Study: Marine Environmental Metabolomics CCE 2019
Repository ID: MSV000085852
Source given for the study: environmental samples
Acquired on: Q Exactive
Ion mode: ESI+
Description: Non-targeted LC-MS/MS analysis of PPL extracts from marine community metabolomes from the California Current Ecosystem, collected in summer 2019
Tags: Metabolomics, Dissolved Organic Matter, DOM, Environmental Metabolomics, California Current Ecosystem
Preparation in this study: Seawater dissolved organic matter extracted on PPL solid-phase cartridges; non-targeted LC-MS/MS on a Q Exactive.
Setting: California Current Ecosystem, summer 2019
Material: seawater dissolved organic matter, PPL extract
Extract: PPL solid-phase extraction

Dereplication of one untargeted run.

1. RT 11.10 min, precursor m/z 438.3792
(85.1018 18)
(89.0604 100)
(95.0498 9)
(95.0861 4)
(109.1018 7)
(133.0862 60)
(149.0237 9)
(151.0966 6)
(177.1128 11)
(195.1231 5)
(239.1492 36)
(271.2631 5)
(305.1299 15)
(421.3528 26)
Ion C23H52NO6+, likely [M+NH4]+ of C23H48O6; structure open.
Fragment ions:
- 421.3528: C23H49O6+
- 239.1492: C10H23O6+
- 195.1231: C8H19O5+
- 151.0966: C6H15O4+
- 109.1018: C8H13+
- 95.0861: C7H11+
- 95.0498: C6H7O+
- 85.1018: C6H13+
Chance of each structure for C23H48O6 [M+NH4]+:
- 2-[2-[2-[2-(2-tridecoxyethoxy)ethoxy]ethoxy]ethoxy]ethanol, CCCCCCCCCCCCCOCCOCCOCCOCCOCCO: 30%
- none of these: 70%

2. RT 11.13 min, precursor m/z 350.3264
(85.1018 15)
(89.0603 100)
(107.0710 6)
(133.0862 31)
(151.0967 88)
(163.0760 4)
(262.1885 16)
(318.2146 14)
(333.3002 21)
Ion C19H44NO4+, likely [M+NH4]+ of C19H40O4; structure open.
Fragment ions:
- 333.3002: C19H41O4+
- 151.0967: C6H15O4+
- 107.0710: C4H11O3+
- 85.1018: C6H13+
Chance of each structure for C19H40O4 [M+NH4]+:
- 2-[2-(2-tridecoxyethoxy)ethoxy]ethanol, CCCCCCCCCCCCCOCCOCCOCCO: 43%
- 2-[2-[2-(11-methyldodecoxy)ethoxy]ethoxy]ethanol, CC(C)CCCCCCCCCCOCCOCCOCCO: 3%
- none of these: 54%

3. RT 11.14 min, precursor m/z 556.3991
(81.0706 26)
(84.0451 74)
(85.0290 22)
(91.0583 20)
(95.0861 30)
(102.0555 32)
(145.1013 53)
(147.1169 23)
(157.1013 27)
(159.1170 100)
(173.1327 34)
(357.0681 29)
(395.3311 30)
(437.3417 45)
Ion formula C34H54NO5+; adduct and structure open.
Fragment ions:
- 437.3417: C30H45O2+
- 395.3311: C28H43O+
- 173.1327: C13H17+
- 159.1170: C12H15+
- 157.1013: C12H13+
- 147.1169: C11H15+
- 102.0555: C4H8NO2+
- 95.0861: C7H11+
- 85.0290: C4H5O2+
- 84.0451: C4H6NO+
- 81.0706: C6H9+

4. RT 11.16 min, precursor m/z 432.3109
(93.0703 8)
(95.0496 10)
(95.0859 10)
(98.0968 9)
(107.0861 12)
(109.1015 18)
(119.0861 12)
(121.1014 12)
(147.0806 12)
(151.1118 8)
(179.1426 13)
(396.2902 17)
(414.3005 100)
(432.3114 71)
Ion formula C26H42NO4+; adduct and structure open.
Fragment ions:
- 432.3114: C26H42NO4+ precursor
- 414.3005: C26H40NO3+
- 396.2902: C26H38NO2+
- 151.1118: C10H15O+
- 147.0806: C10H11O+
- 121.1014: C9H13+
- 119.0861: C9H11+
- 109.1015: C8H13+
- 107.0861: C8H11+
- 98.0968: C6H12N+
- 95.0859: C7H11+
- 95.0496: C6H7O+
- 93.0703: C7H9+

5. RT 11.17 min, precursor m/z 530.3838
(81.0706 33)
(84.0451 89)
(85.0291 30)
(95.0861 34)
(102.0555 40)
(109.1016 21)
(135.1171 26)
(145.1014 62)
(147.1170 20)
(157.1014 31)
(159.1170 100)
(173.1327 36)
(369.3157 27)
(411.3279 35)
Ion formula C32H52NO5+; adduct and structure open.
Fragment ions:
- 411.3279: C28H43O2+
- 369.3157: C26H41O+
- 173.1327: C13H17+
- 159.1170: C12H15+
- 157.1014: C12H13+
- 147.1170: C11H15+
- 135.1171: C10H15+
- 109.1016: C8H13+
- 102.0555: C4H8NO2+
- 95.0861: C7H11+
- 85.0291: C4H5O2+
- 84.0451: C4H6NO+
- 81.0706: C6H9+

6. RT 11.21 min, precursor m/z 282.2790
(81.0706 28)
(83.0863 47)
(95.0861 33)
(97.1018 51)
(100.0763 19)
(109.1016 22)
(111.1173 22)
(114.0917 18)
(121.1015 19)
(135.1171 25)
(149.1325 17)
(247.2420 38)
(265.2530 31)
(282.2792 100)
Ion formula C18H36NO+; adduct and structure open.
Fragment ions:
- 282.2792: C18H36NO+ precursor
- 265.2530: C18H33O+
- 247.2420: C18H31+
- 149.1325: C11H17+
- 135.1171: C10H15+
- 121.1015: C9H13+
- 114.0917: C6H12NO+
- 111.1173: C8H15+
- 109.1016: C8H13+
- 100.0763: C5H10NO+
- 97.1018: C7H13+
- 95.0861: C7H11+
- 83.0863: C6H11+
- 81.0706: C6H9+

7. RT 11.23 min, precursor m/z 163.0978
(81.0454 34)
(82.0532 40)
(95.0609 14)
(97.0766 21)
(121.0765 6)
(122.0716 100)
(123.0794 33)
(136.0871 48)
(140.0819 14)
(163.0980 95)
Ion formula C8H11N4+; adduct and structure open.
Fragment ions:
- 163.0980: C8H11N4+ precursor
- 136.0871: C7H10N3+
- 123.0794: C6H9N3+•
- 122.0716: C6H8N3+
- 121.0765: C7H9N2+
- 97.0766: C5H9N2+
- 95.0609: C5H7N2+
- 81.0454: C4H5N2+

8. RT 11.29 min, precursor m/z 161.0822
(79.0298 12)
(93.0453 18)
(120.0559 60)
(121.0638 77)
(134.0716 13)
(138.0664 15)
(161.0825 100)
Ion formula C8H9N4+; adduct and structure open.
Fragment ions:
- 161.0825: C8H9N4+ precursor
- 134.0716: C7H8N3+
- 121.0638: C6H7N3+•
- 120.0559: C6H6N3+
- 93.0453: C5H5N2+
- 79.0298: C4H3N2+

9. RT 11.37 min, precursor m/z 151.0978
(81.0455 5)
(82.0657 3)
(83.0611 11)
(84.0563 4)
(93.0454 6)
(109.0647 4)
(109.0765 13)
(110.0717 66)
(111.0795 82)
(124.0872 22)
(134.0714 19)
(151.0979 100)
Ion formula C7H11N4+; adduct and structure open.
Fragment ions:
- 151.0979: C7H11N4+ precursor
- 134.0714: C7H8N3+
- 124.0872: C6H10N3+
- 110.0717: C5H8N3+
- 109.0765: C6H9N2+
- 93.0454: C5H5N2+
- 84.0563: C3H6N3+
- 83.0611: C4H7N2+
- 82.0657: C5H8N+
- 81.0455: C4H5N2+

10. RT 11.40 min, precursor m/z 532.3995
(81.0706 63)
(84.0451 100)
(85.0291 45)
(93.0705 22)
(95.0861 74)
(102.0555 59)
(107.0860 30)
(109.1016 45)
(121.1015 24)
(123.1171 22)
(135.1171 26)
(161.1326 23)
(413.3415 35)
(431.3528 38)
Ion formula C32H54NO5+; adduct and structure open.
Fragment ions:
- 431.3528: C28H47O3+
- 413.3415: C28H45O2+
- 161.1326: C12H17+
- 135.1171: C10H15+
- 123.1171: C9H15+
- 121.1015: C9H13+
- 109.1016: C8H13+
- 107.0860: C8H11+
- 102.0555: C4H8NO2+
- 95.0861: C7H11+
- 93.0705: C7H9+
- 85.0291: C4H5O2+
- 84.0451: C4H6NO+
- 81.0706: C6H9+

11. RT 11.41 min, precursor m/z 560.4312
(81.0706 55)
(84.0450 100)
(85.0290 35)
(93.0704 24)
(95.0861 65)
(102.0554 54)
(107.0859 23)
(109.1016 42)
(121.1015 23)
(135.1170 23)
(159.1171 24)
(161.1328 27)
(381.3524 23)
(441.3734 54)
Ion formula C34H58NO5+; adduct and structure open.
Fragment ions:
- 441.3734: C30H49O2+
- 381.3524: C28H45+
- 161.1328: C12H17+
- 159.1171: C12H15+
- 135.1170: C10H15+
- 121.1015: C9H13+
- 109.1016: C8H13+
- 107.0859: C8H11+
- 102.0554: C4H8NO2+
- 95.0861: C7H11+
- 93.0704: C7H9+
- 85.0290: C4H5O2+
- 84.0450: C4H6NO+
- 81.0706: C6H9+

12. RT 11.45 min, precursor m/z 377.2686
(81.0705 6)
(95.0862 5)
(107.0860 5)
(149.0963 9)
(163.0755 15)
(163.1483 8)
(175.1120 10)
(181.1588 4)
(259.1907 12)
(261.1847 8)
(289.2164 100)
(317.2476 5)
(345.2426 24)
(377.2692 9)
Ion formula C23H37O4+; adduct and structure open.
Fragment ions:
- 377.2692: C23H37O4+ precursor
- 345.2426: C22H33O3+
- 317.2476: C21H33O2+
- 289.2164: C19H29O2+
- 259.1907: C14H27O4+
- 181.1588: C12H21O+
- 175.1120: C12H15O+
- 163.1483: C12H19+
- 163.0755: C10H11O2+
- 149.0963: C10H13O+
- 107.0860: C8H11+
- 95.0862: C7H11+
- 81.0705: C6H9+

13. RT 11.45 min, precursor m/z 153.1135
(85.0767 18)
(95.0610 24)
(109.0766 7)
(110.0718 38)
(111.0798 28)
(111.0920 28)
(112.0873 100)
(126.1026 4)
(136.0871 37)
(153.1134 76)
Ion formula C7H13N4+; adduct and structure open.
Fragment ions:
- 153.1134: C7H13N4+ precursor
- 136.0871: C7H10N3+
- 126.1026: C6H12N3+
- 112.0873: C5H10N3+
- 111.0920: C6H11N2+
- 110.0718: C5H8N3+
- 109.0766: C6H9N2+
- 95.0610: C5H7N2+
- 85.0767: C4H9N2+

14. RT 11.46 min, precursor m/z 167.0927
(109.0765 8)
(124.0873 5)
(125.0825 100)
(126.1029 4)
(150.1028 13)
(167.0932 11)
Ion C7H11N4O+, likely [M+H]+ of C7H10N4O; structure open. Class: Organonitrogen compounds.
Fragment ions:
- 167.0932: C7H11N4O+ precursor
- 125.0825: C5H9N4+
- 124.0873: C6H10N3+
- 109.0765: C6H9N2+
Chance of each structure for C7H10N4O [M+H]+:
- CC(=O)Nc1nc(C)nc(C)n1 (in silico): 9%
- CC(=O)Nc1nnc(C)c(C)n1 (in silico): 5%
- N-(4-amino-2-methylpyrimidin-5-yl)acetamide, CC(=O)Nc1cnc(C)nc1N: 4%
- none of these: 82%

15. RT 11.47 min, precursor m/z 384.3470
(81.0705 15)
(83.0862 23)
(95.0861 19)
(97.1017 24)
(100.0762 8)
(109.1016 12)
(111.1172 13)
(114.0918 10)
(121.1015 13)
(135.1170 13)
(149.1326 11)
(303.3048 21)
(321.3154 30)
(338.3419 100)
Ion C23H46NO3+, likely [M+H]+ of C23H45NO3; structure open.
Fragment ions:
- 338.3419: C22H44NO+
- 321.3154: C22H41O+
- 303.3048: C22H39+
- 149.1326: C11H17+
- 135.1170: C10H15+
- 121.1015: C9H13+
- 114.0918: C6H12NO+
- 111.1172: C8H15+
- 109.1016: C8H13+
- 100.0762: C5H10NO+
- 97.1017: C7H13+
- 95.0861: C7H11+
- 83.0862: C6H11+
- 81.0705: C6H9+
Chance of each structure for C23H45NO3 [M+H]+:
- 23-amino-23-oxotricosanoic acid, NC(=O)CCCCCCCCCCCCCCCCCCCCCC(=O)O: 14%
- none of these: 86%

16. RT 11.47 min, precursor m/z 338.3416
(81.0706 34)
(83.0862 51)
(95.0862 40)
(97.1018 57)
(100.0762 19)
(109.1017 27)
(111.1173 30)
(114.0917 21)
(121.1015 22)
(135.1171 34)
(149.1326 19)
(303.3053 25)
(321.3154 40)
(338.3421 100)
Ion formula C22H44NO+; adduct and structure open.
Fragment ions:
- 338.3421: C22H44NO+ precursor
- 321.3154: C22H41O+
- 303.3053: C22H39+
- 149.1326: C11H17+
- 135.1171: C10H15+
- 121.1015: C9H13+
- 114.0917: C6H12NO+
- 111.1173: C8H15+
- 109.1017: C8H13+
- 100.0762: C5H10NO+
- 97.1018: C7H13+
- 95.0862: C7H11+
- 83.0862: C6H11+
- 81.0706: C6H9+

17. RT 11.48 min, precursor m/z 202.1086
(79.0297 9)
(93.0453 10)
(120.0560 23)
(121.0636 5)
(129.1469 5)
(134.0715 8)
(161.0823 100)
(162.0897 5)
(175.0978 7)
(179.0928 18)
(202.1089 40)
Ion formula C10H12N5+; adduct and structure open.
Fragment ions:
- 202.1089: C10H12N5+ precursor
- 175.0978: C9H11N4+
- 161.0823: C8H9N4+
- 134.0715: C7H8N3+
- 120.0560: C6H6N3+
- 93.0453: C5H5N2+
- 79.0297: C4H3N2+

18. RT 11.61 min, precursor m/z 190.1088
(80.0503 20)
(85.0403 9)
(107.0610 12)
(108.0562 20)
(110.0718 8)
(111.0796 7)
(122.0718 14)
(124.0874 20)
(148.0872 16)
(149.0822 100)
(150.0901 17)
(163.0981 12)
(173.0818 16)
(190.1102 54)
Ion formula C9H12N5+; adduct and structure open.
Fragment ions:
- 190.1102: C9H12N5+ precursor
- 163.0981: C8H11N4+
- 150.0901: C7H10N4+•
- 149.0822: C7H9N4+
- 148.0872: C8H10N3+
- 124.0874: C6H10N3+
- 122.0718: C6H8N3+
- 110.0718: C5H8N3+
- 108.0562: C5H6N3+
- 107.0610: C6H7N2+
- 80.0503: C5H6N+

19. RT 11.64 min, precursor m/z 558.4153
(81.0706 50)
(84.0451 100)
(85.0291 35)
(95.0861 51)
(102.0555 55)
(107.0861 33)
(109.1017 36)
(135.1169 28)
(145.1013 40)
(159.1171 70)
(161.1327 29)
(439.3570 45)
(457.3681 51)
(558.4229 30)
Ion formula C34H56NO5+; adduct and structure open.
Fragment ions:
- 558.4229: C34H56NO5+ precursor
- 457.3681: C30H49O3+
- 161.1327: C12H17+
- 159.1171: C12H15+
- 135.1169: C10H15+
- 109.1017: C8H13+
- 107.0861: C8H11+
- 102.0555: C4H8NO2+
- 95.0861: C7H11+
- 85.0291: C4H5O2+
- 84.0451: C4H6NO+
- 81.0706: C6H9+

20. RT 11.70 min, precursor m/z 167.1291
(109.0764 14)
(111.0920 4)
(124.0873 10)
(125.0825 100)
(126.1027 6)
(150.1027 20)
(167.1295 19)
Ion C8H15N4+, likely [M+H]+ of C8H14N4; structure open.
Fragment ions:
- 167.1295: C8H15N4+ precursor
- 150.1027: C8H12N3+
- 126.1027: C6H12N3+
- 125.0825: C5H9N4+
- 124.0873: C6H10N3+
- 111.0920: C6H11N2+
- 109.0764: C6H9N2+

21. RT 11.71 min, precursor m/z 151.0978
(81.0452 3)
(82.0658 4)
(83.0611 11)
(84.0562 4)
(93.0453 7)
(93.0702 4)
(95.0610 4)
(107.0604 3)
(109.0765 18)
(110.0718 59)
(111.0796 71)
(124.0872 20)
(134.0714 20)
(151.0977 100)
Ion formula C7H11N4+; adduct and structure open.
Fragment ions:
- 151.0977: C7H11N4+ precursor
- 134.0714: C7H8N3+
- 124.0872: C6H10N3+
- 110.0718: C5H8N3+
- 109.0765: C6H9N2+
- 107.0604: C6H7N2+
- 95.0610: C5H7N2+
- 93.0453: C5H5N2+
- 84.0562: C3H6N3+
- 83.0611: C4H7N2+
- 82.0658: C5H8N+
- 81.0452: C4H5N2+

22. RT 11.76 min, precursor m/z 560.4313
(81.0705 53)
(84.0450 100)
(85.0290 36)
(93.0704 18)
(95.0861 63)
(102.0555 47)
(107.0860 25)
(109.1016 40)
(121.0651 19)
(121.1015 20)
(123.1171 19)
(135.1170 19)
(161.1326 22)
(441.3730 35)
Ion formula C34H58NO5+; adduct and structure open.
Fragment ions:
- 441.3730: C30H49O2+
- 161.1326: C12H17+
- 135.1170: C10H15+
- 123.1171: C9H15+
- 121.1015: C9H13+
- 121.0651: C8H9O+
- 109.1016: C8H13+
- 107.0860: C8H11+
- 102.0555: C4H8NO2+
- 95.0861: C7H11+
- 93.0704: C7H9+
- 85.0290: C4H5O2+
- 84.0450: C4H6NO+
- 81.0705: C6H9+

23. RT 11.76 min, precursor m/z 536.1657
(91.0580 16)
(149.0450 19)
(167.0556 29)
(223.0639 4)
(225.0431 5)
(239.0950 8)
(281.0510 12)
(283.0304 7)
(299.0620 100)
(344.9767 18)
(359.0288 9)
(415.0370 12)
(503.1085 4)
No annotation.

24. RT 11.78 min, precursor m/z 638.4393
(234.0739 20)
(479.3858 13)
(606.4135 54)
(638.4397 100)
Unknown.

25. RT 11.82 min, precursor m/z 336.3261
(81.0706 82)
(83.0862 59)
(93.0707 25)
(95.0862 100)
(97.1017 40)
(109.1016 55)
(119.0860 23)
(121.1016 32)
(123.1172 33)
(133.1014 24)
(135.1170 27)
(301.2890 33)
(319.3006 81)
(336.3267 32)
Ion C22H42NO+, likely [M+H]+ of C22H41NO; structure open.
Fragment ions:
- 336.3267: C22H42NO+ precursor
- 319.3006: C22H39O+
- 135.1170: C10H15+
- 123.1172: C9H15+
- 121.1016: C9H13+
- 119.0860: C9H11+
- 109.1016: C8H13+
- 97.1017: C7H13+
- 95.0862: C7H11+
- 93.0707: C7H9+
- 83.0862: C6H11+
- 81.0706: C6H9+

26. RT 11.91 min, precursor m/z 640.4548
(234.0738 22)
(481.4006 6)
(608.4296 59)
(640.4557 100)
Not annotated.

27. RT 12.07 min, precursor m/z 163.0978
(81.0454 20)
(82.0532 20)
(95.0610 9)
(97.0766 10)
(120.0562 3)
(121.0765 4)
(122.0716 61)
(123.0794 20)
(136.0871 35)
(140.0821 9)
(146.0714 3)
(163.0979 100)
Ion formula C8H11N4+; adduct and structure open.
Fragment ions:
- 163.0979: C8H11N4+ precursor
- 146.0714: C8H8N3+
- 136.0871: C7H10N3+
- 123.0794: C6H9N3+•
- 122.0716: C6H8N3+
- 121.0765: C7H9N2+
- 120.0562: C6H6N3+
- 97.0766: C5H9N2+
- 95.0610: C5H7N2+
- 81.0454: C4H5N2+

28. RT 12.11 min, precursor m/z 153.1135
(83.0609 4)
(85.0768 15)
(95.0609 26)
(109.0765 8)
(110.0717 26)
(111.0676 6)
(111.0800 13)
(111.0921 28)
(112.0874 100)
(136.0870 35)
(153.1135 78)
Ion formula C7H13N4+; adduct and structure open.
Fragment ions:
- 153.1135: C7H13N4+ precursor
- 136.0870: C7H10N3+
- 112.0874: C5H10N3+
- 111.0921: C6H11N2+
- 111.0676: C4H7N4+
- 110.0717: C5H8N3+
- 109.0765: C6H9N2+
- 95.0609: C5H7N2+
- 85.0768: C4H9N2+
- 83.0609: C4H7N2+

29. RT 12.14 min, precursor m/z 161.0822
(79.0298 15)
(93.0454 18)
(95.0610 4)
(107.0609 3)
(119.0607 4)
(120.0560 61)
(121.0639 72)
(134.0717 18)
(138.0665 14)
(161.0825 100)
Ion formula C8H9N4+; adduct and structure open.
Fragment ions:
- 161.0825: C8H9N4+ precursor
- 134.0717: C7H8N3+
- 121.0639: C6H7N3+•
- 120.0560: C6H6N3+
- 119.0607: C7H7N2+
- 107.0609: C6H7N2+
- 95.0610: C5H7N2+
- 93.0454: C5H5N2+
- 79.0298: C4H3N2+

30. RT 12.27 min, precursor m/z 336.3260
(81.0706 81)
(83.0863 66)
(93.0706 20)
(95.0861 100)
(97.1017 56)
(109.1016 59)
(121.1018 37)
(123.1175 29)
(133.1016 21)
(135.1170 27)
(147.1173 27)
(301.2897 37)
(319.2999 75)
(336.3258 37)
Ion C22H42NO+, likely [M+H]+ of C22H41NO; structure open.
Fragment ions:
- 336.3258: C22H42NO+ precursor
- 319.2999: C22H39O+
- 301.2897: C22H37+
- 147.1173: C11H15+
- 135.1170: C10H15+
- 123.1175: C9H15+
- 121.1018: C9H13+
- 109.1016: C8H13+
- 97.1017: C7H13+
- 95.0861: C7H11+
- 93.0706: C7H9+
- 83.0863: C6H11+
- 81.0706: C6H9+

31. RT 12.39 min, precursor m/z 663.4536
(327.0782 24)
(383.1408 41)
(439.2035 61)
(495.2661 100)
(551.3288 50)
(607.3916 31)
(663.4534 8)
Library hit: Tris(2,4-di-tert-butylphenyl)phosphate; C42H63O4P; [M+H]+; CC(C)(C)c1ccc(OP(=O)(Oc2ccc(C(C)(C)C)cc2C(C)(C)C)Oc2ccc(C(C)(C)C)cc2C(C)(C)C)c(C(C)(C)C)c1.
Fragment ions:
- 663.4534: C42H64O4P+ precursor
- 607.3916: C38H56O4P+
- 551.3288: C34H48O4P+
- 495.2661: C30H40O4P+
- 439.2035: C26H32O4P+
- 383.1408: C22H24O4P+

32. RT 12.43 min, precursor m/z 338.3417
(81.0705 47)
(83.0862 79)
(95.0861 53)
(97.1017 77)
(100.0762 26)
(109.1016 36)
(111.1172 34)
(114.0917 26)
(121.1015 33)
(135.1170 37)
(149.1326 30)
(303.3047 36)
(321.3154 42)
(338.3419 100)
Ion formula C22H44NO+; adduct and structure open. Class: Fatty Acyls. May be an in-source fragment.
Fragment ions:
- 338.3419: C22H44NO+ precursor
- 321.3154: C22H41O+
- 303.3047: C22H39+
- 149.1326: C11H17+
- 135.1170: C10H15+
- 121.1015: C9H13+
- 114.0917: C6H12NO+
- 111.1172: C8H15+
- 109.1016: C8H13+
- 100.0762: C5H10NO+
- 97.1017: C7H13+
- 95.0861: C7H11+
- 83.0862: C6H11+
- 81.0705: C6H9+

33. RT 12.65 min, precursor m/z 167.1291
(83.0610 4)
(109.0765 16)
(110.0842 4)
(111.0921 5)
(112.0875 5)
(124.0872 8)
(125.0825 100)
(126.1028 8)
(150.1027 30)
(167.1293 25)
Ion C8H15N4+, likely [M+H]+ of C8H14N4; structure open.
Fragment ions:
- 167.1293: C8H15N4+ precursor
- 150.1027: C8H12N3+
- 126.1028: C6H12N3+
- 125.0825: C5H9N4+
- 124.0872: C6H10N3+
- 112.0875: C5H10N3+
- 111.0921: C6H11N2+
- 109.0765: C6H9N2+
- 83.0610: C4H7N2+
